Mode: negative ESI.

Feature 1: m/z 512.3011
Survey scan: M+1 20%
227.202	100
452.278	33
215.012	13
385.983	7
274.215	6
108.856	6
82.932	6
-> Level 3: LPC 14:0 | C22H46NO7P | [M+HCOO]-. Observed at 1.3 min. Collision energy 25.
Assigned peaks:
  227.202 C14H27O2-
  215.012 C8H8O5P-

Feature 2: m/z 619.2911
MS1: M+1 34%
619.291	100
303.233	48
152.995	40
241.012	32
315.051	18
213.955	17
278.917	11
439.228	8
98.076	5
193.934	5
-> Fragments are those of a lysophosphatidylinositol. Mass fits LPI 20:4, C29H49O12P, as [M-H]-. Observed at 1.3 min. Collision energy 25.
Assigned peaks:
  619.291 C29H48O12P- (precursor)
  315.051 C16H11O7-
  303.233 C20H31O2-
  241.012 C6H10O8P-
  152.995 C3H6O5P-

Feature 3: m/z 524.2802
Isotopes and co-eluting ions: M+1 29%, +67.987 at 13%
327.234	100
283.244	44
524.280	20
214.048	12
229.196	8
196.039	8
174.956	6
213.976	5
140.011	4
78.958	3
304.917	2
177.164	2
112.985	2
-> Fragments are those of a lysophosphatidylethanolamine. Mass fits LPE 22:6, C27H44NO7P, as [M-H]-. Observed at 1.4 min. Collision energy 25.
Assigned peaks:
  524.280 C27H43NO7P- (precursor)
  327.234 C22H31O2-
  283.244 C21H31-
  229.196 C17H25-
  196.039 C5H11NO5P-

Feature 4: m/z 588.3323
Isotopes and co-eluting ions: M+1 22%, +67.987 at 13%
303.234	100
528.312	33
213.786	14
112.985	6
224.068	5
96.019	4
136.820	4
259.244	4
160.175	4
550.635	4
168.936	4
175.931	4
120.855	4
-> Fragments are those of a lysophosphatidylcholine. Mass fits LPC 20:4, C28H50NO7P, as [M+HCOO]-. Observed at 1.4 min. Collision energy 25.
Assigned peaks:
  528.312 C27H47NO7P-
  303.234 C20H31O2-
  259.244 C19H31-

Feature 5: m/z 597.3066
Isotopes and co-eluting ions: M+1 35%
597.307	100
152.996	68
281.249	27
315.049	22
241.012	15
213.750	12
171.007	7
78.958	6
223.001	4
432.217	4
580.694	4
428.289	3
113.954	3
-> [M-H]- of LPI 18:1, C27H51O12P (rule-based lipid annotation). The chain is known only by its carbons and double bonds. Observed at 1.4 min. Collision energy 25.
Assigned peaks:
  597.307 C27H50O12P- (precursor)
  315.049 C9H16O10P-
  281.249 C18H33O2-
  241.012 C6H10O8P-
  171.007 C3H8O6P-
  152.996 C3H6O5P-
  78.958 O3P-

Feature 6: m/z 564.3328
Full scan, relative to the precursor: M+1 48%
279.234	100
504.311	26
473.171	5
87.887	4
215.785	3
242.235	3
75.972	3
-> LPC 18:2, C26H50NO7P, [M+HCOO]-; lysophosphatidylcholine by its class-specific fragments. Observed at 1.5 min. Collision energy 25.
Assigned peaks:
  504.311 C25H47NO7P-
  279.234 C18H31O2-

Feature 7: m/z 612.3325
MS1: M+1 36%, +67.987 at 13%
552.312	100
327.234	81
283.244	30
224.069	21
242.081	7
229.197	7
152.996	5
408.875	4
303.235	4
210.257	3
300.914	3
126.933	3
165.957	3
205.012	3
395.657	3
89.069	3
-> Level 3: LPC 22:6 | C30H50NO7P | [M+HCOO]-. Observed at 1.5 min. Collision energy 25.
Assigned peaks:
  552.312 C29H47NO7P-
  327.234 C22H31O2-
  283.244 C21H31-
  242.081 C7H17NO6P-
  229.197 C17H25-
  224.069 C7H15NO5P-
  152.996 C3H6O5P-

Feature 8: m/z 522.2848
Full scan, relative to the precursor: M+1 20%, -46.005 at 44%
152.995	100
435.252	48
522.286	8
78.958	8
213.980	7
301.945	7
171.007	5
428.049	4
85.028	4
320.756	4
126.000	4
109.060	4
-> The ion is C24H45NO9P-. Class: Glycerophospholipids. Estimated probability 1.00. Observed at 1.5 min. Collision energy 25.
Assigned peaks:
  522.286 C24H45NO9P- (precursor)
  435.252 C21H40O7P-
  171.007 C3H8O6P-
  152.995 C3H6O5P-

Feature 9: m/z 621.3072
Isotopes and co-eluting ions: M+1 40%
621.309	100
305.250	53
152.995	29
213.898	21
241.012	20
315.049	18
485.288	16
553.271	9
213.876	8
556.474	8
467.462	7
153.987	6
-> lysophosphatidylinositol; LPI 20:3; C29H51O12P; [M-H]-. Observed at 1.6 min. Collision energy 25.
Assigned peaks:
  621.309 C29H50O12P- (precursor)
  315.049 C9H16O10P-
  305.250 C20H33O2-
  241.012 C6H10O8P-
  152.995 C3H6O5P-

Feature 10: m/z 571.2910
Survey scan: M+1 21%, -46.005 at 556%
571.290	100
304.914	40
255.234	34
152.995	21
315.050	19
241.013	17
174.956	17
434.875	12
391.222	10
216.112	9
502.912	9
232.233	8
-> [M-H]- of LPI 16:0, C25H49O12P (rule-based lipid annotation). Observed at 1.6 min. Collision energy 25.
Assigned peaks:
  571.290 C25H48O12P- (precursor)
  315.050 C9H16O10P-
  255.234 C16H31O2-
  241.013 C6H10O8P-

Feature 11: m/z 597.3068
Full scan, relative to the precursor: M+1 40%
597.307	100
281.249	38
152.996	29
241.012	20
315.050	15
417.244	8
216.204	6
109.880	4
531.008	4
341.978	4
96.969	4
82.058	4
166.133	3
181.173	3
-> Lipid: LPI 18:1 (C27H51O12P, [M-H]-). Observed at 1.7 min. Collision energy 25.
Assigned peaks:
  597.307 C27H50O12P- (precursor)
  315.050 C9H16O10P-
  281.249 C18H33O2-
  152.996 C3H6O5P-

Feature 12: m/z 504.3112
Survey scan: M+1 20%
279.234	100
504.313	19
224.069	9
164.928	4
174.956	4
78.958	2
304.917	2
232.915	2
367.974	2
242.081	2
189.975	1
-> C25H47NO7P-; most likely C25H48NO7P as [M-H]-. No structure assigned. Class: Glycerophospholipids. Estimated probability 0.98. Observed at 1.7 min. Collision energy 25.
Ranked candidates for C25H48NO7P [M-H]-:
  CCCCCC=CCC=CCCCCCCCC(=O)OCC(O)COP(=O)(O)OCCN(C)C (in silico) (0.13)
  CCCCCC=CCC=CCCCCCCCC(=O)OC(CO)COP(=O)(O)OCCN(C)C (0.13)
  other (0.74)
Assigned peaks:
  504.313 C25H47NO7P- (precursor)
  279.234 C18H31O2-
  224.069 C7H15NO5P-

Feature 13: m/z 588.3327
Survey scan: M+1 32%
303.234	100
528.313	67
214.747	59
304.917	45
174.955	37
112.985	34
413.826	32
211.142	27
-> Level 3: LPC 20:4 | C28H50NO7P | [M+HCOO]-. Observed at 1.7 min. Collision energy 25.
Assigned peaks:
  303.234 C20H31O2-

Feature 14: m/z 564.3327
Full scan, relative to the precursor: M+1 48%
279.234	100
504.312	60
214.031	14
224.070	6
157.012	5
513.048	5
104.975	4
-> Fragments are those of a lysophosphatidylcholine. Mass fits LPC 18:2, C26H50NO7P, as [M+HCOO]-. Observed at 1.7 min. Collision energy 25.
Assigned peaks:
  504.312 C25H47NO7P-
  279.234 C18H31O2-
  224.070 C7H15NO5P-
  104.975 C2H2O3P-

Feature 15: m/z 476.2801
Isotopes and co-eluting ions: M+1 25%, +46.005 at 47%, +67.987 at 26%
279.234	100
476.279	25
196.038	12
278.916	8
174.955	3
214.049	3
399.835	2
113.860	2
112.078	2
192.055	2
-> Level 3: LPE 18:2 | C23H44NO7P | [M-H]-. Observed at 1.7 min. Collision energy 25.
Assigned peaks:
  476.279 C23H43NO7P- (precursor)
  279.234 C18H31O2-
  196.038 C5H11NO5P-

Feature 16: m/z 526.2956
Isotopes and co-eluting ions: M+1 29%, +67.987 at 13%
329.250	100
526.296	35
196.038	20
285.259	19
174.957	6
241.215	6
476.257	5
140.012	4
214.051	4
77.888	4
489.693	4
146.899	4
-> LPE 22:5, C27H46NO7P, [M-H]-; lysophosphatidylethanolamine by its class-specific fragments. Observed at 1.7 min. Collision energy 25.
Assigned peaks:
  526.296 C27H45NO7P- (precursor)
  329.250 C22H33O2-
  285.259 C21H33-
  214.051 C12H8NO3-
  196.038 C5H11NO5P-
  140.012 C2H7NO4P-

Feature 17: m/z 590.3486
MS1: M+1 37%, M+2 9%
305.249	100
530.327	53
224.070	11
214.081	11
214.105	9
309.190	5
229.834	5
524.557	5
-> Fragments are those of a lysophosphatidylcholine. Mass fits LPC 20:3, C28H52NO7P, as [M+HCOO]-. Observed at 1.8 min. Collision energy 25.
Assigned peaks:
  530.327 C27H49NO7P-
  305.249 C20H33O2-
  224.070 C7H15NO5P-

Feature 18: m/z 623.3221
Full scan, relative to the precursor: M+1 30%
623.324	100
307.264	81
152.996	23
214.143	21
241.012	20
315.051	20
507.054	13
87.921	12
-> Lipid: LPI 20:2 (C29H53O12P, [M-H]-). Double-bond position and branching are not determined. Observed at 1.8 min. Collision energy 25.
Assigned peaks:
  623.324 C29H52O12P- (precursor)
  315.051 C16H11O7-
  241.012 C6H10O8P-
  152.996 C3H6O5P-

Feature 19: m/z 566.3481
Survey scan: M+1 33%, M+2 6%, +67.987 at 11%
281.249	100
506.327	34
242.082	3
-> C27H53NO9P-; most likely C26H52NO7P as [M+HCOO]-. No structure assigned. Class: Glycerophospholipids. Estimated probability 0.99. Observed at 1.8 min. Collision energy 25.
Assigned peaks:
  506.327 C25H49NO7P-
  281.249 C18H33O2-

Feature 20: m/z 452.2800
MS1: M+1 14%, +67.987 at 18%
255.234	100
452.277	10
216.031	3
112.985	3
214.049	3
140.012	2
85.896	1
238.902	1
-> [M-H]- of LPE 16:0, C21H44NO7P (rule-based lipid annotation). The spectrum gives chain length, not branching or attachment site. Observed at 1.8 min. Collision energy 25.
Assigned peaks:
  452.277 C21H43NO7P- (precursor)
  255.234 C16H31O2-

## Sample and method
Species: Homo sapiens
Acquired on: ABI Sciex 6600 TripleTOF
This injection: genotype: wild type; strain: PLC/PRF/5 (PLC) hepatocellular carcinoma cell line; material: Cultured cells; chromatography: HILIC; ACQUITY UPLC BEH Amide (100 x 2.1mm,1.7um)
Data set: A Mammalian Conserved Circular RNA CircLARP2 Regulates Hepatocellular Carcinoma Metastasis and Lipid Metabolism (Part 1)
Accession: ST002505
